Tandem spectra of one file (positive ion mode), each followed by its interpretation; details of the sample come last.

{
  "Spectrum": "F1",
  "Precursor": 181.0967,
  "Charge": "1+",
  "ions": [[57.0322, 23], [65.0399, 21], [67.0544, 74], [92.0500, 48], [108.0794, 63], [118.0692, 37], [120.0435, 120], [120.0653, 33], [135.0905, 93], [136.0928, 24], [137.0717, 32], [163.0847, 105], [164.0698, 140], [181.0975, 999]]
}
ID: The ion is C9H13N2O2+. RT 35 s.
Peaks:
- m/z 57.0322 C3H5O+
- m/z 67.0544 C5H7+
- m/z 92.0500 C6H6N+
- m/z 108.0794 C7H10N+
- m/z 120.0435 C7H6NO+
- m/z 135.0905 C8H11N2+
- m/z 137.0717 C7H9N2O+
- m/z 164.0698 C9H10NO2+
- m/z 181.0975 precursor

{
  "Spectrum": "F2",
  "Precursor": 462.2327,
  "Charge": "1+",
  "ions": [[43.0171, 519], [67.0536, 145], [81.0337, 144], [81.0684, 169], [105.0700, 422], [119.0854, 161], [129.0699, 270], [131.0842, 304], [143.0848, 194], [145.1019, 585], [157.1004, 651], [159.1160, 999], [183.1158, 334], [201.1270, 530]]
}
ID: Ion C21H36NO10+, likely [M+NH4]+ of C21H32O10; structure open. RT 46 s.
Peaks:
- m/z 43.0171 C2H3O+
- m/z 67.0536 C5H7+
- m/z 81.0337 C5H5O+
- m/z 105.0700 C8H9+
- m/z 119.0854 C9H11+
- m/z 129.0699 C10H9+
- m/z 131.0842 C10H11+
- m/z 143.0848 C11H11+
- m/z 145.1019 C11H13+
- m/z 157.1004 C12H13+
- m/z 159.1160 C12H15+
- m/z 183.1158 C14H15+
- m/z 201.1270 C14H17O+

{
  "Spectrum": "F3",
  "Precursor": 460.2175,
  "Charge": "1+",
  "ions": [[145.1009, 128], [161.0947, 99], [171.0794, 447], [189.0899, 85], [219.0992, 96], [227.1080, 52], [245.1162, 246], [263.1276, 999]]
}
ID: Ion C21H34NO10+, likely [M+NH4]+ of C21H30O10; structure open. RT 47 s.
Peaks:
- m/z 145.1009 C11H13+
- m/z 161.0947 C11H13O+
- m/z 171.0794 C12H11O+
- m/z 189.0899 C12H13O2+
- m/z 245.1162 C15H17O3+
- m/z 263.1276 C15H19O4+

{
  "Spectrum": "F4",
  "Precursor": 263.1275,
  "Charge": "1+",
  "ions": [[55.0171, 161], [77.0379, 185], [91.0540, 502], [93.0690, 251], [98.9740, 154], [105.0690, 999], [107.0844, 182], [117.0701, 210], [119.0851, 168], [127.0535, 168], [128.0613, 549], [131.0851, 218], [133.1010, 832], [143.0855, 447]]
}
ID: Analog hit: 3-methylidene-4-[(E)-3-methyl-4-(4-methyl-5-oxooxolan-2-yl)but-2-enyl]oxolan-2-one | C=C1C(=O)OCC1CC=C(C)CC1CC(C)C(=O)O1 | [M+H]+ | delta -2.0157 | -H2. Ion C15H19O4+, neutral C15H18O4. The formula is firmer than the structure. Co-elutes with F3, which gives this ion as a fragment: possibly formed in the source. RT 50 s.
Peaks:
- m/z 77.0379 C6H5+
- m/z 91.0540 C7H7+
- m/z 93.0690 C7H9+
- m/z 105.0690 C8H9+
- m/z 107.0844 C8H11+
- m/z 117.0701 C9H9+
- m/z 119.0851 C9H11+
- m/z 127.0535 C10H7+
- m/z 128.0613 C10H8+•
- m/z 131.0851 C10H11+
- m/z 133.1010 C10H13+
- m/z 143.0855 C11H11+

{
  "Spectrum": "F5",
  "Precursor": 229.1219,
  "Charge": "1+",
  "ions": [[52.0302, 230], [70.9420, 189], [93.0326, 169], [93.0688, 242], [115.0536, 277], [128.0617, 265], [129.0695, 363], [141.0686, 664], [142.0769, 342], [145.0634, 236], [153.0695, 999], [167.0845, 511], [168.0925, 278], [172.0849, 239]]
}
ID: The ion is C15H17O2+. RT 56 s.
Peaks:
- m/z 93.0326 C6H5O+
- m/z 93.0688 C7H9+
- m/z 115.0536 C9H7+
- m/z 128.0617 C10H8+•
- m/z 129.0695 C10H9+
- m/z 141.0686 C11H9+
- m/z 142.0769 C11H10+•
- m/z 145.0634 C10H9O+
- m/z 153.0695 C12H9+
- m/z 167.0845 C13H11+
- m/z 168.0925 C13H12+•

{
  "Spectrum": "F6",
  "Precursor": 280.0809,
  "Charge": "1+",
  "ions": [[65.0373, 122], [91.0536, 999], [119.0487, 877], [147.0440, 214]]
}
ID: The ion is C13H14NO6+. Likely class: Carboxylic acids and derivatives. RT 73 s.
Peaks:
- m/z 65.0373 C5H5+
- m/z 91.0536 C7H7+
- m/z 119.0487 C8H7O+
- m/z 147.0440 C9H7O2+

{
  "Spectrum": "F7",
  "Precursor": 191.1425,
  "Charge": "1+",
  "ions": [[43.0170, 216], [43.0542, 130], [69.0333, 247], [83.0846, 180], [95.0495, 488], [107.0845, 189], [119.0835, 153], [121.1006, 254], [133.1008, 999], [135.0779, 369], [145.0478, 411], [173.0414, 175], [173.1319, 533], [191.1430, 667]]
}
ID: The ion is C13H19O+. RT 80 s.
Peaks:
- m/z 43.0170 C2H3O+
- m/z 43.0542 C3H7+
- m/z 69.0333 C4H5O+
- m/z 83.0846 C6H11+
- m/z 95.0495 C6H7O+
- m/z 107.0845 C8H11+
- m/z 121.1006 C9H13+
- m/z 133.1008 C10H13+
- m/z 173.1319 C13H17+
- m/z 191.1430 precursor

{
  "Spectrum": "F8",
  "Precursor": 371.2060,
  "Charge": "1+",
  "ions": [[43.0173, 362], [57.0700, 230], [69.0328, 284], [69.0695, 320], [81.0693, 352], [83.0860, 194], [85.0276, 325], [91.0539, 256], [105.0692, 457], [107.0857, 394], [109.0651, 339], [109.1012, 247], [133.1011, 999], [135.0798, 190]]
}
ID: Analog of Megastigm-5-en-4-one 9-glucoside (CC1=C(CCC(C)OC2OC(CO)C(O)C(O)C2O)C(C)(C)CCC1=O); mass difference -2.0157, -H2. Likely C19H30O7, observed as [M+H]+. Treat the relationship as a lead only. RT 80 s.
Peaks:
- m/z 43.0173 C2H3O+
- m/z 57.0700 C4H9+
- m/z 69.0328 C4H5O+
- m/z 69.0695 C5H9+
- m/z 81.0693 C6H9+
- m/z 83.0860 C6H11+
- m/z 85.0276 C4H5O2+
- m/z 91.0539 C7H7+
- m/z 105.0692 C8H9+
- m/z 107.0857 C8H11+
- m/z 109.0651 C7H9O+
- m/z 109.1012 C8H13+
- m/z 133.1011 C10H13+
- m/z 135.0798 C9H11O+

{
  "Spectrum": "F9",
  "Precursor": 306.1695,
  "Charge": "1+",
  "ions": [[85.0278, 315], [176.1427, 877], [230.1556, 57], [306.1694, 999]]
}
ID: The ion is C17H24NO4+. RT 88 s.
Peaks:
- m/z 85.0278 C4H5O2+
- m/z 176.1427 C12H18N+
- m/z 306.1694 precursor

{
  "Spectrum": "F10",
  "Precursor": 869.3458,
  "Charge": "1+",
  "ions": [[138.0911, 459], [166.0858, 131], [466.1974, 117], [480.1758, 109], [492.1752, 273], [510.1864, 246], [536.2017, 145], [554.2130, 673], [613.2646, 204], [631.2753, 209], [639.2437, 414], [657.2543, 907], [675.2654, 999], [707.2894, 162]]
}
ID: Ion C42H53N4O16+, likely [M+H]+ of C42H52N4O16; structure open. Likely class: Tetrapyrroles and derivatives. RT 94 s.
Peaks:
- m/z 138.0911 C8H12NO+
- m/z 166.0858 C9H12NO2+
- m/z 492.1752 C26H26N3O7+
- m/z 639.2437 C34H39O12+
- m/z 707.2894 C36H43N4O11+

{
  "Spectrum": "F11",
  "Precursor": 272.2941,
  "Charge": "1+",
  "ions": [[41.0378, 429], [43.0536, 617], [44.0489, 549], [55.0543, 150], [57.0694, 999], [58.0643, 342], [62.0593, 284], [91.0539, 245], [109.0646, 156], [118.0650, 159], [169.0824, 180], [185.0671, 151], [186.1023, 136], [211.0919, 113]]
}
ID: Ion C17H38NO+, likely [M+H]+ of C17H37NO; structure open. RT 109 s.
Structure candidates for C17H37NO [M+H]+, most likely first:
- 2-[heptyl(octyl)amino]ethanol, CCCCCCCCN(CCO)CCCCCCC (21%)
- something else (79%)
Peaks:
- m/z 41.0378 C3H5+
- m/z 43.0536 C3H7+
- m/z 44.0489 C2H6N+
- m/z 55.0543 C4H7+
- m/z 57.0694 C4H9+
- m/z 58.0643 C3H8N+
- m/z 62.0593 C2H8NO+

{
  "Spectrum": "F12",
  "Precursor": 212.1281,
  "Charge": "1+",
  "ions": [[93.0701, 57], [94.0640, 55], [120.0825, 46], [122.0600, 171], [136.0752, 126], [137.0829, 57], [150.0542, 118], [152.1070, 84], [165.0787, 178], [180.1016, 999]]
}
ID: Ion C11H18NO3+, likely [M+H]+ of C11H17NO3; structure open. RT 112 s.
Peaks:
- m/z 93.0701 C7H9+
- m/z 94.0640 C6H8N+
- m/z 122.0600 C7H8NO+
- m/z 136.0752 C8H10NO+
- m/z 150.0542 C8H8NO2+
- m/z 152.1070 C9H14NO+
- m/z 165.0787 C9H11NO2+•
- m/z 180.1016 C10H14NO2+

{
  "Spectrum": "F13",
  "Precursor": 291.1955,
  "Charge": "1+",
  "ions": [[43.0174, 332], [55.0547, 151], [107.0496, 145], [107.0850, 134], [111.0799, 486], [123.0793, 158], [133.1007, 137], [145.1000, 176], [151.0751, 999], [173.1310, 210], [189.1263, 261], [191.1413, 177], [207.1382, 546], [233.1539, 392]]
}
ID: The ion is C18H27O3+. RT 113 s.
Peaks:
- m/z 43.0174 C2H3O+
- m/z 55.0547 C4H7+
- m/z 107.0496 C7H7O+
- m/z 107.0850 C8H11+
- m/z 111.0799 C7H11O+
- m/z 123.0793 C8H11O+
- m/z 133.1007 C10H13+
- m/z 145.1000 C11H13+
- m/z 151.0751 C9H11O2+
- m/z 173.1310 C13H17+
- m/z 189.1263 C13H17O+
- m/z 191.1413 C13H19O+
- m/z 207.1382 C13H19O2+
- m/z 233.1539 C15H21O2+

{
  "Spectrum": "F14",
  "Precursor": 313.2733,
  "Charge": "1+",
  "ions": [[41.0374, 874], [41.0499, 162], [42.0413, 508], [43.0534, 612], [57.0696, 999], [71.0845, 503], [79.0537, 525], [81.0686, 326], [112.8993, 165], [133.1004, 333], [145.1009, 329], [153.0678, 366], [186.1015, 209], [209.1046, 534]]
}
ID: The ion is C19H37O3+. RT 142 s.
Peaks:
- m/z 41.0374 C3H5+
- m/z 43.0534 C3H7+
- m/z 57.0696 C4H9+
- m/z 71.0845 C5H11+
- m/z 79.0537 C6H7+
- m/z 81.0686 C6H9+
- m/z 133.1004 C10H13+
- m/z 145.1009 C11H13+

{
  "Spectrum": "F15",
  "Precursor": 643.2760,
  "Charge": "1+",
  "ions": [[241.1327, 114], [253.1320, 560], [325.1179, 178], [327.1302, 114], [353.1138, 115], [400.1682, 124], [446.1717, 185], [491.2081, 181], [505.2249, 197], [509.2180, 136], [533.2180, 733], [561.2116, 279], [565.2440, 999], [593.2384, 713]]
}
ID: Ion C35H39N4O8+, likely [M+H]+ of C35H38N4O8; structure open. Likely class: Tetrapyrroles and derivatives. RT 151 s.
Peaks:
- m/z 241.1327 C15H17N2O+
- m/z 253.1320 C16H17N2O+
- m/z 325.1179 C18H17N2O4+
- m/z 561.2116 C33H29N4O5+
- m/z 565.2440 C33H33N4O5+
- m/z 593.2384 C34H33N4O6+

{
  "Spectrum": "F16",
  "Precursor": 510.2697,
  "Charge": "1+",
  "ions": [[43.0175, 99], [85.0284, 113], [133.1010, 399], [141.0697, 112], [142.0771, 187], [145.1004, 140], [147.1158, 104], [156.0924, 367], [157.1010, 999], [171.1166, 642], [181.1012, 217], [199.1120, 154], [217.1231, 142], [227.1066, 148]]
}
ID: Ion C26H40NO9+, likely [M+NH4]+ of C26H36O9; structure open. RT 162 s.
Peaks:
- m/z 43.0175 C2H3O+
- m/z 85.0284 C4H5O2+
- m/z 133.1010 C10H13+
- m/z 141.0697 C11H9+
- m/z 142.0771 C11H10+•
- m/z 145.1004 C11H13+
- m/z 147.1158 C11H15+
- m/z 156.0924 C12H12+•
- m/z 157.1010 C12H13+
- m/z 171.1166 C13H15+
- m/z 181.1012 C14H13+
- m/z 199.1120 C14H15O+
- m/z 217.1231 C14H17O2+
- m/z 227.1066 C15H15O2+

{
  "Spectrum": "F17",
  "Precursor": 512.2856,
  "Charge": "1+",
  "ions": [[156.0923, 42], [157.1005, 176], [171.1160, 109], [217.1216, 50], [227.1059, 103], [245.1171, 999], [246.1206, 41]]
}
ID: Ion C26H42NO9+, likely [M+NH4]+ of C26H38O9; structure open. Likely class: Prenol lipids. RT 167 s.
Peaks:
- m/z 157.1005 C12H13+
- m/z 171.1160 C13H15+
- m/z 217.1216 C14H17O2+
- m/z 227.1059 C15H15O2+
- m/z 245.1171 C15H17O3+

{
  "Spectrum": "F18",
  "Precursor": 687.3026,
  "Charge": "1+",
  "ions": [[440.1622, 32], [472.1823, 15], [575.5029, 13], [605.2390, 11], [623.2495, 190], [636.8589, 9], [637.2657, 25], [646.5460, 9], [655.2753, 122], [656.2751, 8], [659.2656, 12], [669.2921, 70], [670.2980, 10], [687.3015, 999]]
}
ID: Ion C37H43N4O9+, likely [M+H]+ of C37H42N4O9; structure open. Likely class: Tetrapyrroles and derivatives. RT 196 s.
Peaks:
- m/z 605.2390 C35H33N4O6+
- m/z 623.2495 C35H35N4O7+
- m/z 637.2657 C36H37N4O7+
- m/z 655.2753 C36H39N4O8+
- m/z 659.2656 C35H39N4O9+
- m/z 669.2921 C37H41N4O8+
- m/z 687.3015 precursor

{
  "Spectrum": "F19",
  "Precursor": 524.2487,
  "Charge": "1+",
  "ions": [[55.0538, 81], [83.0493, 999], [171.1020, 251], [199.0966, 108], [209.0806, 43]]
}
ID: Ion C26H38NO10+, likely [M+NH4]+ of C26H34O10; structure open. Likely class: Benzodioxoles. RT 201 s.
Structure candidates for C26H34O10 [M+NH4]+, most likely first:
- Neohelmanthicin A, CC=C(C)C(=O)OC(c1cc(OC)c2c(c1)OCO2)C(C)OC(=O)C(C)(O)C(C)OC(=O)C(C)=CC (42%)
- something else (58%)
Peaks:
- m/z 55.0538 C4H7+
- m/z 83.0493 C5H7O+
- m/z 171.1020 C9H15O3+
- m/z 199.0966 C10H15O4+
- m/z 209.0806 C11H13O4+

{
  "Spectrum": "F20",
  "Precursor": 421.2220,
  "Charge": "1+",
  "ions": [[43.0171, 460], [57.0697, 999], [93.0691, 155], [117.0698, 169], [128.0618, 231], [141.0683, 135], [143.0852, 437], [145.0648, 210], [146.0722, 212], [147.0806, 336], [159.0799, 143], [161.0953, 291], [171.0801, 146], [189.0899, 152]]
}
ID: The ion is C23H33O7+. Possibly formed in the source. RT 206 s.
Peaks:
- m/z 43.0171 C2H3O+
- m/z 57.0697 C4H9+
- m/z 93.0691 C7H9+
- m/z 117.0698 C9H9+
- m/z 128.0618 C10H8+•
- m/z 141.0683 C11H9+
- m/z 143.0852 C11H11+
- m/z 145.0648 C10H9O+
- m/z 146.0722 C10H10O+•
- m/z 147.0806 C10H11O+
- m/z 159.0799 C11H11O+
- m/z 161.0953 C11H13O+
- m/z 171.0801 C12H11O+
- m/z 189.0899 C12H13O2+

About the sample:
Organism: Thapsia garganica
Preparation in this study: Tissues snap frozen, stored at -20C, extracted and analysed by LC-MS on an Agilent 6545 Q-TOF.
Project: Thapsia Chemical Defense
